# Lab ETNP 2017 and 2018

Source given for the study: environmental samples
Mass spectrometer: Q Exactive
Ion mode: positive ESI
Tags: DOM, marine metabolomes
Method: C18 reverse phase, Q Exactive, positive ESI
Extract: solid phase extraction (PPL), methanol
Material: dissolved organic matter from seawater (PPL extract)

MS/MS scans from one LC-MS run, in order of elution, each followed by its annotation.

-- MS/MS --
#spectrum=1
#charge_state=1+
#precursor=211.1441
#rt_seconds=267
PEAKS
* 84.0808 (rel. 8022) C5H10N+
* 100.0756 (rel. 806) C5H10NO+
* 110.0600 (rel. 904) C6H8NO+
* 111.0440 (rel. 546) C6H7O2+
* 128.0705 (rel. 1595) C6H10NO2+ (loss of C5H9N)
* 166.1226 (rel. 7192) C10H16NO+ (loss of CH3NO)
* 194.1175 (rel. 10000) C11H16NO2+ (loss of NH3)
* 211.1444 (rel. 818) C11H19N2O2+ (precursor)
Interpretation: C11H19N2O2+; most likely C11H18N2O2 as [M+H]+. No structure assigned.

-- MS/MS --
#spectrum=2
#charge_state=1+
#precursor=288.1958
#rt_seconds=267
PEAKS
* 96.0807 (rel. 122) C6H10N+
* 121.1012 (rel. 53) C9H13+
* 150.1277 (rel. 1323) C10H16N+
* 158.0963 (rel. 74) C11H12N+
* 212.1434 (rel. 212) C15H18N+ (loss of C3H8O2)
* 230.1541 (rel. 69) C15H20NO+ (loss of C3H6O)
* 235.1329 (rel. 57)
* 247.1428 (rel. 93)
* 253.1424 (rel. 53)
* 270.1501 (rel. 115)
* 270.1852 (rel. 186) C18H24NO+ (loss of H2O)
* 288.1956 (rel. 10000) C18H26NO2+ (precursor)
Interpretation: Composition C18H26NO2+; not identified further.

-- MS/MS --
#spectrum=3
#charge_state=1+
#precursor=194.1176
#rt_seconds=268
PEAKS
* 84.0809 (rel. 422) C5H10N+
* 110.0600 (rel. 1417) C6H8NO+ (loss of C5H8O)
* 111.9683 (rel. 214)
* 121.0647 (rel. 1333) C8H9O+ (loss of C3H7NO)
* 124.0758 (rel. 575) C7H10NO+ (loss of C4H6O)
* 130.0165 (rel. 317)
* 135.0440 (rel. 2024) C8H7O2+ (loss of C3H9N)
* 136.0757 (rel. 292) C8H10NO+ (loss of C3H6O)
* 148.1116 (rel. 326) C10H14N+ (loss of CH2O2)
* 149.0959 (rel. 353) C10H13O+ (loss of CH3NO)
* 150.0913 (rel. 287) C9H12NO+ (loss of C2H4O)
* 152.1070 (rel. 1978) C9H14NO+ (loss of C2H2O)
* 166.1226 (rel. 5825) C10H16NO+ (loss of CO)
* 170.9726 (rel. 356)
* 176.0708 (rel. 277)
* 176.1066 (rel. 1348) C11H14NO+ (loss of H2O)
* 177.1136 (rel. 2050)
* 194.1175 (rel. 10000) C11H16NO2+ (precursor)
Interpretation: Composition C11H16NO2+; not identified further. May be an in-source fragment of 1.

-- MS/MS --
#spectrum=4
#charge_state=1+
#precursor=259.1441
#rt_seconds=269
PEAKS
* 81.0699 (rel. 635) C6H9+
* 88.1120 (rel. 226)
* 95.0491 (rel. 219)
* 95.0855 (rel. 208)
* 99.0441 (rel. 249)
* 126.1278 (rel. 381)
* 131.0855 (rel. 249)
* 154.1225 (rel. 214)
* 159.1172 (rel. 260)
* 184.1003 (rel. 668)
* 199.1233 (rel. 222)
* 218.0813 (rel. 204)
* 227.1180 (rel. 10000) C14H15N2O+ (loss of CH4O)
* 241.1371 (rel. 205)
* 259.1440 (rel. 4851) C15H19N2O2+ (precursor)
Interpretation: C15H19N2O2+; most likely C15H18N2O2 as [M+H]+. No structure assigned.

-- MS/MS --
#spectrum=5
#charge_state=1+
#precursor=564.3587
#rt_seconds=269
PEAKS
* 87.0442 (rel. 977) C4H7O2+
* 89.0598 (rel. 10000) C4H9O2+ (piece *CCOCCO)
* 107.0703 (rel. 272)
* 131.0698 (rel. 400) C6H11O3+
* 133.0859 (rel. 6699) C6H13O3+ (piece *CCOCCOCCO)
* 175.0971 (rel. 278) C8H15O4+
* 177.1122 (rel. 1909) C8H17O4+ (piece *CCOCCOCCOCCO)
* 221.1386 (rel. 281) C10H21O5+ (piece *CCOCCOCCOCCOCCO)
* 547.3322 (rel. 776) C24H51O13+ (loss of NH3)
Interpretation: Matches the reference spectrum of dodecaethylene glycol. Formula C24H50O13, ion [M+NH4]+, structure OCCOCCOCCOCCOCCOCCOCCOCCOCCOCCOCCOCCO.

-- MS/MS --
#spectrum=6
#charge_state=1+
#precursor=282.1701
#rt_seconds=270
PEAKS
* 95.0856 (rel. 1163) C7H11+
* 100.0757 (rel. 6440) C5H10NO+
* 121.0649 (rel. 474) C8H9O+
* 123.0804 (rel. 3289) C8H11O+
* 147.1167 (rel. 938) C11H15+
* 165.0910 (rel. 2485) C10H13O2+
* 175.1113 (rel. 336) C12H15O+
* 183.1016 (rel. 6616) C10H15O3+ (loss of C5H9NO)
* 219.1374 (rel. 536) C14H19O2+ (loss of CH5NO2)
* 246.1127 (rel. 376)
* 246.1507 (rel. 335)
* 247.1336 (rel. 427) C15H19O3+ (loss of H2O + NH3)
* 248.1279 (rel. 492) C14H18NO3+ (loss of CH6O)
* 264.1236 (rel. 665)
* 264.1609 (rel. 674)
* 265.1077 (rel. 338)
* 265.1470 (rel. 1423)
* 282.1708 (rel. 10000) C15H24NO4+ (precursor)
Interpretation: Composition C15H24NO4+; not identified further.

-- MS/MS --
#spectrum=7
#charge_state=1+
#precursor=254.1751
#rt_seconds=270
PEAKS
* 106.0650 (rel. 242)
* 109.1011 (rel. 255)
* 152.1068 (rel. 699) C9H14NO+
* 176.1434 (rel. 1024) C12H18N+ (loss of C2H6O3)
* 191.1071 (rel. 241)
* 194.1169 (rel. 216)
* 194.1540 (rel. 10000) C12H20NO+ (loss of C2H4O2)
* 208.1336 (rel. 220)
* 236.1283 (rel. 609)
* 236.1646 (rel. 2708) C14H22NO2+ (loss of H2O)
* 237.1127 (rel. 279)
* 254.1755 (rel. 4163) C14H24NO3+ (precursor)
Interpretation: C14H24NO3+; most likely C14H23NO3 as [M+H]+. No structure assigned.

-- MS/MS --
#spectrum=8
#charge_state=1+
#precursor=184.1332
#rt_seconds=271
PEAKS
* 82.0653 (rel. 343) C5H8N+
* 84.0809 (rel. 1210) C5H10N+
* 95.0856 (rel. 258) C7H11+ (loss of C3H7NO2)
* 97.1012 (rel. 227) C7H13+ (loss of C3H5NO2)
* 100.0756 (rel. 209) C5H10NO+ (loss of C5H8O)
* 110.0601 (rel. 1864) C6H8NO+ (loss of C4H10O)
* 110.0964 (rel. 262) C7H12N+ (loss of C3H6O2)
* 119.9947 (rel. 312)
* 124.0756 (rel. 593) C7H10NO+ (loss of C3H8O)
* 125.0961 (rel. 210) C8H13O+ (loss of C2H5NO)
* 126.0914 (rel. 1010) C7H12NO+ (loss of C3H6O)
* 138.0910 (rel. 213) C8H12NO+ (loss of C2H6O)
* 138.1278 (rel. 1353) C9H16N+ (loss of CH2O2)
* 139.1114 (rel. 189)
* 142.0496 (rel. 210)
* 142.1228 (rel. 357) C8H16NO+ (loss of C2H2O)
* 166.1226 (rel. 4832) C10H16NO+ (loss of H2O)
* 184.1332 (rel. 10000) C10H18NO2+ (precursor)
Interpretation: C10H18NO2+; most likely C10H17NO2 as [M+H]+. No structure assigned.

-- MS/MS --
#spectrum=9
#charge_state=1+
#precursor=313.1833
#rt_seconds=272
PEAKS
* 81.0701 (rel. 1631) C6H9+
* 95.0855 (rel. 1711) C7H11+
* 97.0107 (rel. 1981) C5H5S+
* 107.0857 (rel. 1224) C8H11+
* 109.1011 (rel. 1432) C8H13+
* 111.0263 (rel. 2556) C6H7S+
* 113.0420 (rel. 1874) C6H9S+
* 123.1168 (rel. 1340) C9H15+
* 131.0855 (rel. 1578) C10H11+
* 141.0369 (rel. 3501) C7H9OS+
* 145.1012 (rel. 1559) C11H13+
* 157.0318 (rel. 3140) C7H9O2S+
* 159.0476 (rel. 2112) C7H11O2S+
* 227.1100 (rel. 1638) C12H19O2S+ (loss of C5H10O)
* 235.1519 (rel. 1190) C15H23S+ (loss of C2H6O3)
* 249.1678 (rel. 1196) C16H25S+ (loss of CH2O2 + H2O)
* 295.1737 (rel. 3643) C17H27O2S+ (loss of H2O)
* 313.1848 (rel. 10000) C17H29O3S+ (precursor)
Interpretation: Best ion formula, uncertain: C17H29O3S+.

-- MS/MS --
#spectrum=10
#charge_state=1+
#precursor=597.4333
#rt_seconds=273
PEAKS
* 100.1122 (rel. 2023) C6H14N+
* 111.0442 (rel. 694) C6H7O2+
* 128.0706 (rel. 1110) C6H10NO2+
* 140.0708 (rel. 581) C7H10NO2+
* 182.1539 (rel. 2135) C11H20NO+
* 209.1649 (rel. 2637) C12H21N2O+
* 210.1490 (rel. 10000) C12H20NO2+
* 227.1755 (rel. 1570) C12H23N2O2+
* 228.1595 (rel. 979) C12H22NO3+
* 244.2025 (rel. 1290) C12H26N3O2+
* 336.2283 (rel. 1875) C18H30N3O3+
* 337.2113 (rel. 1583)
* 354.2397 (rel. 1582) C18H32N3O4+
* 436.3179 (rel. 709) C24H42N3O4+
* 453.3436 (rel. 866) C24H45N4O4+
* 470.3710 (rel. 1399) C24H48N5O4+
* 580.4069 (rel. 3672) C30H54N5O6+ (loss of NH3)
* 597.4342 (rel. 6001) C30H57N6O6+ (precursor)
Interpretation: C30H57N6O6+; most likely C30H56N6O6 as [M+H]+. No structure assigned. Class: Fatty Acyls.
Possible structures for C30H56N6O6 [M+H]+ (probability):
NC(=O)CCCCC(=O)NCCCCCCNC(=O)CCCCC(=O)NCCCCCCNC(=O)CCCCC(N)=O (in silico): 14%
none of these: 86%

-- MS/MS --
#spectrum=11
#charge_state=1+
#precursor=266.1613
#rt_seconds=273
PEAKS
* 178.1343 (rel. 750) C10H16N3+ (loss of C2H4N2O2)
* 202.1215 (rel. 269)
* 203.1292 (rel. 9268) C11H15N4+ (loss of CH5NO2)
* 204.1131 (rel. 289)
* 206.1291 (rel. 3018) C11H16N3O+ (loss of CH4N2O)
* 224.1399 (rel. 336)
* 231.1242 (rel. 6577) C12H15N4O+ (loss of H2O + NH3)
* 232.1086 (rel. 322)
* 248.1277 (rel. 409)
* 248.1501 (rel. 2377) C12H18N5O+ (loss of H2O)
* 249.1348 (rel. 1481) C12H17N4O2+ (loss of NH3)
* 266.1612 (rel. 10000) C12H20N5O2+ (precursor)
Interpretation: C12H20N5O2+; most likely C12H19N5O2 as [M+H]+. No structure assigned.

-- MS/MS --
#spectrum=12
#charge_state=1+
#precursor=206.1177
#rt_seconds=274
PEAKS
* 84.0446 (rel. 646) C4H6NO+
* 91.0543 (rel. 1816) C7H7+
* 110.0601 (rel. 152) C6H8NO+ (loss of C6H8O)
* 119.0854 (rel. 166) C9H11+ (loss of C3H5NO2)
* 129.0701 (rel. 209) C10H9+ (loss of C2H7NO2)
* 136.1118 (rel. 358) C9H14N+ (loss of C3H2O2)
* 141.9782 (rel. 269)
* 143.0856 (rel. 252) C11H11+ (loss of CH5NO2)
* 145.1016 (rel. 202) C11H13+ (loss of CH3NO2)
* 146.0966 (rel. 544) C10H12N+ (loss of C2H4O2)
* 148.0756 (rel. 537) C9H10NO+ (loss of C3H6O)
* 160.0757 (rel. 255) C10H10NO+ (loss of C2H6O)
* 160.1116 (rel. 653) C11H14N+ (loss of CH2O2)
* 161.0960 (rel. 333) C11H13O+ (loss of CH3NO)
* 164.1054 (rel. 389)
* 178.1234 (rel. 208) C11H16NO+ (loss of CO)
* 188.1069 (rel. 2886) C12H14NO+ (loss of H2O)
* 206.1176 (rel. 10000) C12H16NO2+ (precursor)
Interpretation: Composition C12H16NO2+; not identified further.
